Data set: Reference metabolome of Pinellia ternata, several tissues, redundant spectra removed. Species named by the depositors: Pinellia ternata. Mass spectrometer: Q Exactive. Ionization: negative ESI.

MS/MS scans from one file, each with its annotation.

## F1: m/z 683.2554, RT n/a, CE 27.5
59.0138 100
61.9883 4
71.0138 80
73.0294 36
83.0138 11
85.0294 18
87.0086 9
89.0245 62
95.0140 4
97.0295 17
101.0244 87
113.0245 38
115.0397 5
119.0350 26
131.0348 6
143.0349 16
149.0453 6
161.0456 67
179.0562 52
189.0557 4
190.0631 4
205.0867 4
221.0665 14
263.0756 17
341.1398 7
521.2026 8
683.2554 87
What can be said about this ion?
Ion C32H43O16-, likely [M-H]- of C32H44O16; structure open. Confidence 0.99.
Ranked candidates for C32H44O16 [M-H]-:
  COc1cc(CC2COC(c3ccc(O)c(OC)c3)C2COC2OC(CO)C(O)C(O)C2OC2OC(CO)C(O)C(O)C2O)ccc1O: 0.13
  COc1cc(CC2COC(c3ccc(O)c(OC)c3)C2COC2OC(COC3OC(CO)C(O)C(O)C3O)C(O)C(O)C2O)ccc1O (in silico): 0.09
  something else: 0.78
Peaks:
  m/z 59.0138 C2H3O2-
  m/z 71.0138 C3H3O2-
  m/z 73.0294 C3H5O2-
  m/z 83.0138 C4H3O2-
  m/z 85.0294 C4H5O2-
  m/z 87.0086 C3H3O3-
  m/z 89.0245 C3H5O3-
  m/z 95.0140 C5H3O2-
  m/z 97.0295 C5H5O2-
  m/z 101.0244 C4H5O3-
  m/z 113.0245 C5H5O3-
  m/z 115.0397 C5H7O3-
  m/z 119.0350 C4H7O4-
  m/z 131.0348 C5H7O4-
  m/z 143.0349 C6H7O4-
  m/z 149.0453 C5H9O5-
  m/z 161.0456 C6H9O5-
  m/z 179.0562 C6H11O6-
  m/z 189.0557 C11H9O3-
  m/z 205.0867 C12H13O3-
  m/z 221.0665 C8H13O7-
  m/z 341.1398 C20H21O5-
  m/z 521.2026 C26H33O11-
  m/z 683.2554 C32H43O16- (precursor)

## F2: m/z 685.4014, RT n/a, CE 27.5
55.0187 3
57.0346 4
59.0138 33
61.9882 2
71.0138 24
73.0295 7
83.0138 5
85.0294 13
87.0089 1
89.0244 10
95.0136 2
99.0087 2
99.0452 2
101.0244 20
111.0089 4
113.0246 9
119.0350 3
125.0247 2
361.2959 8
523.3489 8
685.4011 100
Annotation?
Composition C32H61O15-; not identified further. Confidence 0.93.
Peaks:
  m/z 55.0187 C3H3O-
  m/z 57.0346 C3H5O-
  m/z 59.0138 C2H3O2-
  m/z 71.0138 C3H3O2-
  m/z 73.0295 C3H5O2-
  m/z 83.0138 C4H3O2-
  m/z 85.0294 C4H5O2-
  m/z 87.0089 C3H3O3-
  m/z 89.0244 C3H5O3-
  m/z 95.0136 C5H3O2-
  m/z 99.0087 C4H3O3-
  m/z 99.0452 C5H7O2-
  m/z 101.0244 C4H5O3-
  m/z 111.0089 C5H3O3-
  m/z 113.0246 C5H5O3-
  m/z 119.0350 C4H7O4-
  m/z 125.0247 C6H5O3-
  m/z 361.2959 C20H41O5-
  m/z 523.3489 C26H51O10-
  m/z 685.4011 C32H61O15- (precursor)

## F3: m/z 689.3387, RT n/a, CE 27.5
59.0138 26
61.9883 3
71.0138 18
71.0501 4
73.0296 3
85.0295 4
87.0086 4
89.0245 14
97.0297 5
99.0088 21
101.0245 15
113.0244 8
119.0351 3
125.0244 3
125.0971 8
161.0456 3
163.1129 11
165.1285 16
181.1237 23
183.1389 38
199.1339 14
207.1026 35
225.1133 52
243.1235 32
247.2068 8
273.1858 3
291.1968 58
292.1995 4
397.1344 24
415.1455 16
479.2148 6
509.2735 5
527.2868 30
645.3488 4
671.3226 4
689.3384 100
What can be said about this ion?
Composition C33H53O15-; not identified further. Confidence 0.98.
Peaks:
  m/z 59.0138 C2H3O2-
  m/z 71.0138 C3H3O2-
  m/z 71.0501 C4H7O-
  m/z 73.0296 C3H5O2-
  m/z 85.0295 C4H5O2-
  m/z 87.0086 C3H3O3-
  m/z 89.0245 C3H5O3-
  m/z 97.0297 C5H5O2-
  m/z 99.0088 C4H3O3-
  m/z 101.0245 C4H5O3-
  m/z 113.0244 C5H5O3-
  m/z 119.0351 C4H7O4-
  m/z 125.0244 C6H5O3-
  m/z 125.0971 C8H13O-
  m/z 161.0456 C6H9O5-
  m/z 163.1129 C11H15O-
  m/z 165.1285 C11H17O-
  m/z 181.1237 C11H17O2-
  m/z 183.1389 C11H19O2-
  m/z 199.1339 C11H19O3-
  m/z 207.1026 C12H15O3-
  m/z 225.1133 C12H17O4-
  m/z 243.1235 C12H19O5-
  m/z 247.2068 C17H27O-
  m/z 273.1858 C18H25O2-
  m/z 291.1968 C18H27O3-
  m/z 397.1344 C15H25O12-
  m/z 415.1455 C15H27O13-
  m/z 479.2148 C21H35O12-
  m/z 527.2868 C27H43O10-
  m/z 645.3488 C32H53O13-
  m/z 689.3384 C33H53O15- (precursor)

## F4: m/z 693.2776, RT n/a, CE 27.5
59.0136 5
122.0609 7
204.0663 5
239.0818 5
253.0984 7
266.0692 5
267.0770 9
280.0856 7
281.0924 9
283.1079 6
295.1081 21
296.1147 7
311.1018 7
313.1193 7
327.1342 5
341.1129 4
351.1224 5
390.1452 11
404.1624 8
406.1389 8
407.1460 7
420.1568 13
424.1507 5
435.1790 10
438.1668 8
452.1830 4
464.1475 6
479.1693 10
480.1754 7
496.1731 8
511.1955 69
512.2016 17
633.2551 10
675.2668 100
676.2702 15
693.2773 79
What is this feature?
Ion C33H40F3N4O9-; neutral C33H41F3N4O9, RDBE 14; structure open.
Peaks:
  m/z 59.0136 C2H3O2-
  m/z 122.0609 C7H8NO-
  m/z 204.0663 C11H10NO3-
  m/z 253.0984 C15H13N2O2-
  m/z 280.0856 C7H16F2NO8-
  m/z 281.0924 C5H15F2N4O7-
  m/z 295.1081 C6H17F2N4O7-
  m/z 313.1193 C17H17N2O4-
  m/z 438.1668 C23H24N3O6-
  m/z 633.2551 C31H36F3N4O7-
  m/z 675.2668 C33H38F3N4O8-
  m/z 693.2773 C33H40F3N4O9- (precursor)

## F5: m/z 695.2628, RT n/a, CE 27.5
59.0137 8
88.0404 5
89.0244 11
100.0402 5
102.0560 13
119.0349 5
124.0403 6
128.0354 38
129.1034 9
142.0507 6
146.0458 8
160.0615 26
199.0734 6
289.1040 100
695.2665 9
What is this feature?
Composition C27H43N4O17-; not identified further. Confidence 0.99.
Peaks:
  m/z 59.0137 C2H3O2-
  m/z 88.0404 C3H6NO2-
  m/z 89.0244 C3H5O3-
  m/z 100.0402 C4H6NO2-
  m/z 102.0560 C4H8NO2-
  m/z 119.0349 C4H7O4-
  m/z 124.0403 C6H6NO2-
  m/z 128.0354 C5H6NO3-
  m/z 129.1034 C6H13N2O-
  m/z 142.0507 C6H8NO3-
  m/z 146.0458 C5H8NO4-
  m/z 160.0615 C6H10NO4-
  m/z 199.0734 C8H11N2O4-
  m/z 289.1040 C11H17N2O7-
  m/z 695.2665 C27H43N4O17- (precursor)

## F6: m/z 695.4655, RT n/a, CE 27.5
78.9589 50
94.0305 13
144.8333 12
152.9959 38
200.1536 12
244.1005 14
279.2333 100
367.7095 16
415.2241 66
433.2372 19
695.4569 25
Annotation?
Head-group and chain ions give phosphatidic acid: PA 18:2_18:2, C39H69O8P, [M-H]-. Double-bond positions are not determined.
Peaks:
  m/z 78.9589 O3P-
  m/z 152.9959 C3H6O5P-
  m/z 279.2333 C18H31O2-
  m/z 433.2372 C21H38O7P-

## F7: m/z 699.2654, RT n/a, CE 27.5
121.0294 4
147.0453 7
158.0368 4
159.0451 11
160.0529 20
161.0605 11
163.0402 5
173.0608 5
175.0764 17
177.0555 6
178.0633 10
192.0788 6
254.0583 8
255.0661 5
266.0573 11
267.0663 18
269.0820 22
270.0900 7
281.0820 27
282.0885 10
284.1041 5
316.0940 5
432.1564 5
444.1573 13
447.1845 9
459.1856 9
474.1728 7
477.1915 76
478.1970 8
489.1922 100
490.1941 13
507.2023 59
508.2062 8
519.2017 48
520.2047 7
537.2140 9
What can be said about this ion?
Ion C36H43O14-, likely [M-H]- of C36H44O14; structure open. Likely class: 2-arylbenzofuran flavonoids. Confidence 1.00.
Peaks:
  m/z 121.0294 C7H5O2-
  m/z 147.0453 C9H7O2-
  m/z 159.0451 C10H7O2-
  m/z 160.0529 C10H8O2-•
  m/z 161.0605 C10H9O2-
  m/z 163.0402 C9H7O3-
  m/z 173.0608 C11H9O2-
  m/z 175.0764 C11H11O2-
  m/z 177.0555 C10H9O3-
  m/z 255.0661 C15H11O4-
  m/z 267.0663 C16H11O4-
  m/z 269.0820 C16H13O4-
  m/z 281.0820 C17H13O4-
  m/z 444.1573 C27H24O6-•
  m/z 477.1915 C28H29O7-
  m/z 489.1922 C29H29O7-
  m/z 507.2023 C29H31O8-
  m/z 519.2017 C30H31O8-
  m/z 537.2140 C30H33O9-

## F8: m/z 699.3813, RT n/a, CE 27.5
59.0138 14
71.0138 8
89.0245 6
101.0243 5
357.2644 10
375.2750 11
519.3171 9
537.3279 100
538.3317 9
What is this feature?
Composition C32H59O16-; not identified further. Confidence 0.98.
Peaks:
  m/z 59.0138 C2H3O2-
  m/z 71.0138 C3H3O2-
  m/z 89.0245 C3H5O3-
  m/z 101.0243 C4H5O3-
  m/z 357.2644 C20H37O5-
  m/z 375.2750 C20H39O6-
  m/z 519.3171 C26H47O10-
  m/z 537.3279 C26H49O11-

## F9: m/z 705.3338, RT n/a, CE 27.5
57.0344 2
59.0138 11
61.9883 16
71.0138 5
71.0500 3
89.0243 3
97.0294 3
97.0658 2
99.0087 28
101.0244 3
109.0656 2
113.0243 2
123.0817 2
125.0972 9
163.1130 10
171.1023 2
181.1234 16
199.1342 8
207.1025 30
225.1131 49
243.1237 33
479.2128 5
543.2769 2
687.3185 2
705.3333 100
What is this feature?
Composition C33H53O16-; not identified further. Confidence 0.98.
Peaks:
  m/z 57.0344 C3H5O-
  m/z 59.0138 C2H3O2-
  m/z 71.0138 C3H3O2-
  m/z 71.0500 C4H7O-
  m/z 89.0243 C3H5O3-
  m/z 97.0294 C5H5O2-
  m/z 97.0658 C6H9O-
  m/z 99.0087 C4H3O3-
  m/z 101.0244 C4H5O3-
  m/z 109.0656 C7H9O-
  m/z 113.0243 C5H5O3-
  m/z 123.0817 C8H11O-
  m/z 125.0972 C8H13O-
  m/z 163.1130 C11H15O-
  m/z 171.1023 C9H15O3-
  m/z 181.1234 C11H17O2-
  m/z 199.1342 C11H19O3-
  m/z 207.1025 C12H15O3-
  m/z 225.1131 C12H17O4-
  m/z 243.1237 C12H19O5-
  m/z 479.2128 C21H35O12-
  m/z 705.3333 C33H53O16- (precursor)

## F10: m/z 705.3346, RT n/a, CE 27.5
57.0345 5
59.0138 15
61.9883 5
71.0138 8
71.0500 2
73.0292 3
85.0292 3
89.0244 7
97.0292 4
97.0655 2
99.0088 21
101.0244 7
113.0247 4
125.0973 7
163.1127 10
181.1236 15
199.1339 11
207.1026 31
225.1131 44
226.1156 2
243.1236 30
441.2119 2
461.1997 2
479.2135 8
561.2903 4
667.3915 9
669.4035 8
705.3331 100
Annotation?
Composition C33H53O16-; not identified further. Confidence 0.98.
Peaks:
  m/z 57.0345 C3H5O-
  m/z 59.0138 C2H3O2-
  m/z 71.0138 C3H3O2-
  m/z 71.0500 C4H7O-
  m/z 73.0292 C3H5O2-
  m/z 85.0292 C4H5O2-
  m/z 89.0244 C3H5O3-
  m/z 97.0292 C5H5O2-
  m/z 97.0655 C6H9O-
  m/z 99.0088 C4H3O3-
  m/z 101.0244 C4H5O3-
  m/z 113.0247 C5H5O3-
  m/z 125.0973 C8H13O-
  m/z 163.1127 C11H15O-
  m/z 181.1236 C11H17O2-
  m/z 199.1339 C11H19O3-
  m/z 207.1026 C12H15O3-
  m/z 225.1131 C12H17O4-
  m/z 243.1236 C12H19O5-
  m/z 479.2135 C21H35O12-
  m/z 705.3331 C33H53O16- (precursor)

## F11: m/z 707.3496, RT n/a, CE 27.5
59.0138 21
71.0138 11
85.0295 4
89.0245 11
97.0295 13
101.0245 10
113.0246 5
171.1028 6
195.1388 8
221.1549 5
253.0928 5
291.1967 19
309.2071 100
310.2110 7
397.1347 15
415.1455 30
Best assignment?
Tentative composition C33H55O16-. Confidence 0.68.
Peaks:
  m/z 59.0138 C2H3O2-
  m/z 71.0138 C3H3O2-
  m/z 85.0295 C4H5O2-
  m/z 89.0245 C3H5O3-
  m/z 97.0295 C5H5O2-
  m/z 101.0245 C4H5O3-
  m/z 113.0246 C5H5O3-
  m/z 171.1028 C9H15O3-
  m/z 195.1388 C12H19O2-
  m/z 221.1549 C14H21O2-
  m/z 253.0928 C9H17O8-
  m/z 291.1967 C18H27O3-
  m/z 309.2071 C18H29O4-
  m/z 397.1347 C15H25O12-
  m/z 415.1455 C15H27O13-

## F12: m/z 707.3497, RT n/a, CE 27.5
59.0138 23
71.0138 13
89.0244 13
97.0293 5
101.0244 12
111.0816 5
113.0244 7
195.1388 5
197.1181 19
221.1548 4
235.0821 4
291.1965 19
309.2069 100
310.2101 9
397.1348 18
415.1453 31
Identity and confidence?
Tentative composition C33H55O16-. Confidence 0.68.
Peaks:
  m/z 59.0138 C2H3O2-
  m/z 71.0138 C3H3O2-
  m/z 89.0244 C3H5O3-
  m/z 97.0293 C5H5O2-
  m/z 101.0244 C4H5O3-
  m/z 111.0816 C7H11O-
  m/z 113.0244 C5H5O3-
  m/z 195.1388 C12H19O2-
  m/z 197.1181 C11H17O3-
  m/z 221.1548 C14H21O2-
  m/z 235.0821 C9H15O7-
  m/z 291.1965 C18H27O3-
  m/z 309.2069 C18H29O4-
  m/z 397.1348 C15H25O12-
  m/z 415.1453 C15H27O13-

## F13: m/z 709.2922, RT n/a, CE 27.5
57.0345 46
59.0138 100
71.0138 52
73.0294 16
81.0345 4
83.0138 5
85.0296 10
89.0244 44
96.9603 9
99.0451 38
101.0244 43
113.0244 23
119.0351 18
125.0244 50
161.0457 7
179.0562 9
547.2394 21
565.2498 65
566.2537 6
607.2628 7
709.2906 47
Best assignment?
Composition C31H49O18-; not identified further. Confidence 1.00.
Peaks:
  m/z 57.0345 C3H5O-
  m/z 59.0138 C2H3O2-
  m/z 71.0138 C3H3O2-
  m/z 73.0294 C3H5O2-
  m/z 81.0345 C5H5O-
  m/z 83.0138 C4H3O2-
  m/z 85.0296 C4H5O2-
  m/z 89.0244 C3H5O3-
  m/z 99.0451 C5H7O2-
  m/z 101.0244 C4H5O3-
  m/z 113.0244 C5H5O3-
  m/z 119.0351 C4H7O4-
  m/z 125.0244 C6H5O3-
  m/z 161.0457 C6H9O5-
  m/z 179.0562 C6H11O6-
  m/z 547.2394 C25H39O13-
  m/z 565.2498 C25H41O14-
  m/z 607.2628 C27H43O15-
  m/z 709.2906 C31H49O18- (precursor)

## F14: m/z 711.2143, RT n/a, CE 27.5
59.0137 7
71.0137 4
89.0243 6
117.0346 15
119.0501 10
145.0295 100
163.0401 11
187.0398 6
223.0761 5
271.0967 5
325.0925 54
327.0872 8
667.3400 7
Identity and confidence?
Composition C32H39O18-; not identified further. Confidence 0.99.
Peaks:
  m/z 59.0137 C2H3O2-
  m/z 71.0137 C3H3O2-
  m/z 89.0243 C3H5O3-
  m/z 117.0346 C8H5O-
  m/z 119.0501 C8H7O-
  m/z 145.0295 C9H5O2-
  m/z 163.0401 C9H7O3-
  m/z 187.0398 C11H7O3-
  m/z 223.0761 C15H11O2-
  m/z 325.0925 C15H17O8-
  m/z 327.0872 C18H15O6-

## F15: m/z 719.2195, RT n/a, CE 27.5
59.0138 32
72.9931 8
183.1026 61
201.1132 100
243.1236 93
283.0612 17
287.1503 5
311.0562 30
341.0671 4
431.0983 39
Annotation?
Formula only (level 4): C34H40O17, [M-H]-.
Peaks:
  m/z 59.0138 C2H3O2-
  m/z 72.9931 C2HO3-
  m/z 183.1026 C10H15O3-
  m/z 201.1132 C10H17O4-
  m/z 243.1236 C12H19O5-
  m/z 283.0612 C16H11O5-
  m/z 287.1503 C14H23O6-
  m/z 311.0562 C17H11O6-
  m/z 341.0671 C18H13O7-
  m/z 431.0983 C21H19O10-

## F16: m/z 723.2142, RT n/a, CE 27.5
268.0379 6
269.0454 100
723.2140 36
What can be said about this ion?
[M-H]- of C33H40O18: Ligustroflavone, CC1OC(OCC2OC(Oc3cc(O)c4c(=O)cc(-c5ccc(O)cc5)oc4c3)C(OC3OC(C)C(O)C(O)C3O)C(O)C2O)C(O)C(O)C1O, or an isomer much like it. Likely class: Flavonoids. Confidence 0.92.
Ranked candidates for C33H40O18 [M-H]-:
  Ligustroflavone, CC1OC(OCC2OC(Oc3cc(O)c4c(=O)cc(-c5ccc(O)cc5)oc4c3)C(OC3OC(C)C(O)C(O)C3O)C(O)C2O)C(O)C(O)C1O: 0.12
  something else: 0.88
Peaks:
  m/z 269.0454 C15H9O5-
  m/z 723.2140 C33H39O18- (precursor)

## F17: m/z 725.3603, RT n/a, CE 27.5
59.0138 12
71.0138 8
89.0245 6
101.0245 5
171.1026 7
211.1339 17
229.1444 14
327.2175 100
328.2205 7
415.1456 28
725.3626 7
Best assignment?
Tentative composition C33H57O17-. Confidence 0.56.
Peaks:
  m/z 59.0138 C2H3O2-
  m/z 71.0138 C3H3O2-
  m/z 89.0245 C3H5O3-
  m/z 101.0245 C4H5O3-
  m/z 171.1026 C9H15O3-
  m/z 211.1339 C12H19O3-
  m/z 229.1444 C12H21O4-
  m/z 327.2175 C18H31O5-
  m/z 415.1456 C15H27O13-
  m/z 725.3626 C33H57O17- (precursor)

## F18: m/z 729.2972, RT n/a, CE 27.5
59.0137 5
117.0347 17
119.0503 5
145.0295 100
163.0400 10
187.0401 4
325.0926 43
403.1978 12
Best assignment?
Ion C34H49O17-, likely [M-H]- of C34H50O17; structure open. Confidence 0.79.
Peaks:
  m/z 59.0137 C2H3O2-
  m/z 117.0347 C8H5O-
  m/z 119.0503 C8H7O-
  m/z 145.0295 C9H5O2-
  m/z 163.0400 C9H7O3-
  m/z 187.0401 C11H7O3-
  m/z 325.0926 C15H17O8-
  m/z 403.1978 C19H31O9-
